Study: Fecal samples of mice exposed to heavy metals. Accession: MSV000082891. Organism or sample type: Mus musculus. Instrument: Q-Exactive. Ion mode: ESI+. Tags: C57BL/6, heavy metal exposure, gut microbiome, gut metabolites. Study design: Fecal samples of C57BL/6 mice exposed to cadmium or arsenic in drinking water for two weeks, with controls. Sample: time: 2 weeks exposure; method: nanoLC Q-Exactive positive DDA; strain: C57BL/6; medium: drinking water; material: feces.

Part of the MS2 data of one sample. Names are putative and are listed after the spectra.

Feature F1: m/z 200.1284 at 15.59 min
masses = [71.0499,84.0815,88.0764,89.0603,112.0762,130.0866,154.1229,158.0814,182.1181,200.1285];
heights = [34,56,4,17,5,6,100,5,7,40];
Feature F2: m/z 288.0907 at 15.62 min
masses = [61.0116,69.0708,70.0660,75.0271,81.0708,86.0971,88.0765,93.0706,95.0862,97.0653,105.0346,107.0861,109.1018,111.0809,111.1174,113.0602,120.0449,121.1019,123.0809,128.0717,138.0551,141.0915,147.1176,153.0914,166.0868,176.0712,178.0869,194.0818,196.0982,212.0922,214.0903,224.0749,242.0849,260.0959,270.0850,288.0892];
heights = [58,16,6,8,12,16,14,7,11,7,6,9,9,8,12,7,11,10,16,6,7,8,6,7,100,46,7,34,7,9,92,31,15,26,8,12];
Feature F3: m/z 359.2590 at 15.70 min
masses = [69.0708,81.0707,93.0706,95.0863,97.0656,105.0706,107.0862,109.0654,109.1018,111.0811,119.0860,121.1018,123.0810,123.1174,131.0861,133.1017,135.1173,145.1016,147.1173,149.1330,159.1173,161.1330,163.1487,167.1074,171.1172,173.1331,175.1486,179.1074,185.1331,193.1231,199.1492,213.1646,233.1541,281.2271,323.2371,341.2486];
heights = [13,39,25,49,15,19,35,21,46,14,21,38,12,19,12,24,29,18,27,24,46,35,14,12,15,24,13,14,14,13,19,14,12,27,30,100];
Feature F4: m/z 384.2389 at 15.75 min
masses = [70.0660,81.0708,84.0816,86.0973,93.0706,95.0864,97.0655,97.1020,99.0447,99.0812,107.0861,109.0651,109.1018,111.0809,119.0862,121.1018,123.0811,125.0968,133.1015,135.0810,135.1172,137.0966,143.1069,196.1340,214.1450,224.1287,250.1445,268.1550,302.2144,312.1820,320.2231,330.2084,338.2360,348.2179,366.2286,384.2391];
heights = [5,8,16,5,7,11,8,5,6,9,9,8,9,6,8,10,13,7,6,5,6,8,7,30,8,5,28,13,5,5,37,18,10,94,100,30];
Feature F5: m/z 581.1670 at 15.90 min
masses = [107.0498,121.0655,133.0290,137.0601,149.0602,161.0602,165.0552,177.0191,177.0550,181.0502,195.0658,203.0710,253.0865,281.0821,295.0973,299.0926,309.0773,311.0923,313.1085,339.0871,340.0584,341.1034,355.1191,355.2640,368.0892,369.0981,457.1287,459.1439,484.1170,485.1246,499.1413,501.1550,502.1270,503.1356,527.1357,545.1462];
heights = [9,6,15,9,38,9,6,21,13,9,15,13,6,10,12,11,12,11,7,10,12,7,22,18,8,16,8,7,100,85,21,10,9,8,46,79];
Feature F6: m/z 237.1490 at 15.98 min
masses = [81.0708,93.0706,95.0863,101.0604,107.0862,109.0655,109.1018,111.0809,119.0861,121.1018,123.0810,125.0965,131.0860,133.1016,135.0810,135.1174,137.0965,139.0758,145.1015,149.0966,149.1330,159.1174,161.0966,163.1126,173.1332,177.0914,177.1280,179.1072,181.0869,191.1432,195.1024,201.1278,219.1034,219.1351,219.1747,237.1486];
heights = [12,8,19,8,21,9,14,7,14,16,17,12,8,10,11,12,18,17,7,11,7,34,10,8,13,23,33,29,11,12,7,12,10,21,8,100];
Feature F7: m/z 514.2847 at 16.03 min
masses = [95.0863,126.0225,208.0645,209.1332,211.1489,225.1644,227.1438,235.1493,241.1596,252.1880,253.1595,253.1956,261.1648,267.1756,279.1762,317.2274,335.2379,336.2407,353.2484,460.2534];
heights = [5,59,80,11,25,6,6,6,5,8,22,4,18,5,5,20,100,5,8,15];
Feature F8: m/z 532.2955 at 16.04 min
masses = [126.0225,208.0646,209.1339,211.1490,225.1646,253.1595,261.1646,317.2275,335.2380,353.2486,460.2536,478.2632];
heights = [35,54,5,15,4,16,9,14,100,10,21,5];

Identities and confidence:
F1 (200.1284): Level 3: related to the [M+H]+ ion of Lys-C4:0, CCCC(=O)NC(CCCCN)C(=O)O, with -H3N (-17.0265 Da). (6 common, 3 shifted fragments) That gives C10H18NO3+. The link is tentative.
Assigned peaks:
71.0499 C4H7O+
84.0815 C5H10N+
88.0764 C4H10NO+
112.0762 C6H10NO+
130.0866 C6H12NO2+
154.1229 C9H16NO+
158.0814 C7H12NO3+
182.1181 C10H16NO2+
200.1285 C10H18NO3+ (precursor)
F2 (288.0907): Ion C12H18NO5S+, likely [M+H]+ of C12H17NO5S; structure open. Class: Carboxylic acids and derivatives.
Assigned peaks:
61.0116 C2H5S+
69.0708 C5H9+
70.0660 C4H8N+
75.0271 C3H7S+
81.0708 C6H9+
86.0971 C5H12N+
88.0765 C4H10NO+
93.0706 C7H9+
95.0862 C7H11+
97.0653 C6H9O+
105.0346 C7H5O+
107.0861 C8H11+
109.1018 C8H13+
111.0809 C7H11O+
111.1174 C8H15+
113.0602 C6H9O2+
120.0449 C7H6NO+
121.1019 C9H13+
123.0809 C8H11O+
128.0717 C6H10NO2+
138.0551 C7H8NO2+
141.0915 C8H13O2+
147.1176 C11H15+
153.0914 C9H13O2+
166.0868 C9H12NO2+
176.0712 C10H10NO2+
178.0869 C10H12NO2+
194.0818 C10H12NO3+
196.0982 C10H14NO3+
212.0922 C10H14NO4+
214.0903 C10H16NO2S+
224.0749 C11H14NO2S+
242.0849 C11H16NO3S+
260.0959 C11H18NO4S+
288.0892 C12H18NO5S+ (precursor)
F3 (359.2590): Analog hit: Deoxycholic acid | CC(CCC(=O)O)C1CCC2C3CCC4CC(O)CCC4(C)C3CC(O)C12C | [M+H-H2O]+ | delta -16.0313 | -CH4. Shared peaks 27, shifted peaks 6. That gives C23H35O3+. The scaffold is a hypothesis.
Assigned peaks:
69.0708 C5H9+
81.0707 C6H9+
93.0706 C7H9+
95.0863 C7H11+
105.0706 C8H9+
107.0862 C8H11+
109.1018 C8H13+
119.0860 C9H11+
121.1018 C9H13+
123.1174 C9H15+
131.0861 C10H11+
133.1017 C10H13+
135.1173 C10H15+
145.1016 C11H13+
147.1173 C11H15+
149.1330 C11H17+
159.1173 C12H15+
161.1330 C12H17+
163.1487 C12H19+
171.1172 C13H15+
173.1331 C13H17+
175.1486 C13H19+
185.1331 C14H17+
193.1231 C12H17O2+
199.1492 C15H19+
341.2486 C23H33O2+
F4 (384.2389): Ion formula C20H34NO6+; adduct and structure open.
Assigned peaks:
70.0660 C4H8N+
81.0708 C6H9+
84.0816 C5H10N+
86.0973 C5H12N+
93.0706 C7H9+
95.0864 C7H11+
97.0655 C6H9O+
97.1020 C7H13+
99.0447 C5H7O2+
99.0812 C6H11O+
107.0861 C8H11+
109.0651 C7H9O+
109.1018 C8H13+
111.0809 C7H11O+
119.0862 C9H11+
121.1018 C9H13+
123.0811 C8H11O+
125.0968 C8H13O+
133.1015 C10H13+
135.0810 C9H11O+
135.1172 C10H15+
137.0966 C9H13O+
143.1069 C8H15O2+
196.1340 C11H18NO2+
214.1450 C11H20NO3+
224.1287 C12H18NO3+
250.1445 C14H20NO3+
268.1550 C14H22NO4+
312.1820 C16H26NO5+
320.2231 C19H30NO3+
330.2084 C20H28NO3+
348.2179 C20H30NO4+
366.2286 C20H32NO5+
384.2391 C20H34NO6+ (precursor)
F5 (581.1670): Ion C30H29O12+, likely [M+H]+ of C30H28O12; structure open.
Assigned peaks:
107.0498 C7H7O+
121.0655 C8H9O+
133.0290 C8H5O2+
137.0601 C8H9O2+
149.0602 C9H9O2+
161.0602 C10H9O2+
165.0552 C9H9O3+
177.0191 C9H5O4+
177.0550 C10H9O3+
181.0502 C9H9O4+
195.0658 C10H11O4+
203.0710 C12H11O3+
253.0865 C16H13O3+
281.0821 C17H13O4+
295.0973 C18H15O4+
299.0926 C17H15O5+
309.0773 C18H13O5+
311.0923 C18H15O5+
313.1085 C18H17O5+
339.0871 C19H15O6+
340.0584 C18H12O7+•
341.1034 C19H17O6+
355.1191 C20H19O6+
369.0981 C20H17O7+
484.1170 C28H20O8+•
485.1246 C28H21O8+
499.1413 C29H23O8+
503.1356 C28H23O9+
527.1357 C30H23O9+
545.1462 C30H25O10+
F6 (237.1490): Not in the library, but it fragments like Eremofortin B (C=C(C)C1CC2(C)C(=CC1=O)C1OC1C(O)C2C) offset by -12.0000 = -C. 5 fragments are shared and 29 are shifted. Formula C14H20O3, [M+H]+. The scaffold is a hypothesis.
Assigned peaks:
81.0708 C6H9+
93.0706 C7H9+
95.0863 C7H11+
107.0862 C8H11+
109.0655 C7H9O+
109.1018 C8H13+
111.0809 C7H11O+
119.0861 C9H11+
121.1018 C9H13+
123.0810 C8H11O+
125.0965 C8H13O+
131.0860 C10H11+
133.1016 C10H13+
135.0810 C9H11O+
135.1174 C10H15+
137.0965 C9H13O+
139.0758 C8H11O2+
145.1015 C11H13+
149.0966 C10H13O+
149.1330 C11H17+
159.1174 C12H15+
161.0966 C11H13O+
163.1126 C11H15O+
173.1332 C13H17+
177.0914 C11H13O2+
177.1280 C12H17O+
179.1072 C11H15O2+
181.0869 C10H13O3+
191.1432 C13H19O+
201.1278 C14H17O+
237.1486 C14H21O3+ (precursor)
F7 (514.2847): Ion formula C26H44NO7S+; adduct and structure open. Class: Steroids and steroid derivatives.
Assigned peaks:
95.0863 C7H11+
126.0225 C2H8NO3S+
208.0645 C7H14NO4S+
209.1332 C16H17+
211.1489 C16H19+
225.1644 C17H21+
227.1438 C16H19O+
235.1493 C18H19+
241.1596 C17H21O+
253.1595 C18H21O+
253.1956 C19H25+
261.1648 C20H21+
267.1756 C19H23O+
279.1762 C20H23O+
317.2274 C24H29+
335.2379 C24H31O+
353.2484 C24H33O2+
460.2534 C26H38NO4S+
F8 (532.2955): Ion C26H46NO8S+, likely [M+H]+ of C26H45NO8S; structure open. Class: Steroids and steroid derivatives.
Assigned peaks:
126.0225 C2H8NO3S+
208.0646 C7H14NO4S+
209.1339 C16H17+
211.1490 C16H19+
225.1646 C17H21+
253.1595 C18H21O+
261.1646 C20H21+
317.2275 C24H29+
335.2380 C24H31O+
353.2486 C24H33O2+
460.2536 C26H38NO4S+
478.2632 C26H40NO5S+
Chance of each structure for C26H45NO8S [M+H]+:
5% CC(CCC(=O)NCCS(=O)(=O)O)C1CCC2C3C(O)CC4C(O)C(O)CCC4(C)C3CC(O)C12C
4% CC(CCC(=O)NCCS(=O)(=O)O)C1CCC2C3C(O)C(O)C4CC(O)CCC4(C)C3CC(O)C12C (in silico)
4% CC(CCC(=O)NCCS(=O)(=O)O)C1CCC2(O)C3C(O)CC4CC(O)CC(O)C4(C)C3CCC12C
87% other
